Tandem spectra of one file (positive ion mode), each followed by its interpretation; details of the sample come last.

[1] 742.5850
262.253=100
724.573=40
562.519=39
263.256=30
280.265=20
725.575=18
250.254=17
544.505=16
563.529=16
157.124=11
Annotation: Likely formula C42H79NO9 ([M+H]+, ion C42H80NO9+). (p = 0.97). Retention time: 9.1 min.
Peaks: 724.573 = C42H78NO8+ (H2O lost); 562.519 = C36H68NO3+; 262.253 = C18H32N+; 250.254 = C17H32N+

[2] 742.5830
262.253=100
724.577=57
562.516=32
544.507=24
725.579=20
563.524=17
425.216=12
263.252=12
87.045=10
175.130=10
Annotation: Likely formula C42H79NO9 ([M+H]+, ion C42H80NO9+). Class: Sphingolipids. (p = 0.96). Retention time: 9.1 min.
Peaks: 562.516 = C36H68NO3+; 544.507 = C36H66NO2+; 262.253 = C18H32N+; 87.045 = C4H7O2+

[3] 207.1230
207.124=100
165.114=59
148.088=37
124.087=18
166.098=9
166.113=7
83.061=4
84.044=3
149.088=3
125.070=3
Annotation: Ion formula C10H15N4O+; adduct and structure open. (p = 0.92). Retention time: 9.3 min.
Peaks: 207.124 = C10H15N4O+ (precursor); 165.114 = C8H13N4+ (C2H2O lost); 125.070 = C6H9N2O+ (C4H6N2 lost); 124.087 = C6H10N3+ (C4H5NO lost); 84.044 = C4H6NO+; 83.061 = C4H7N2+

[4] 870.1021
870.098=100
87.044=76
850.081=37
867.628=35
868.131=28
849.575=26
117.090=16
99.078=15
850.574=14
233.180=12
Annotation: No confident match or formula. Retention time: 9.4 min.

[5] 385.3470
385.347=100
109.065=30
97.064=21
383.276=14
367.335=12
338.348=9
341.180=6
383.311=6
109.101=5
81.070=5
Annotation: Ion formula C27H45O+; adduct and structure open. (p = 1.00). Retention time: 9.4 min.
Peaks: 385.347 = C27H45O+ (precursor); 367.335 = C27H43+ (H2O lost); 109.101 = C8H13+; 109.065 = C7H9O+; 97.064 = C6H9O+; 81.070 = C6H9+

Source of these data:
Source: Homo sapiens
Instrument: maXis
Material: feces
Project: Danone fermentation study
Tags: fecal, fermentation, fermented foods
Accession: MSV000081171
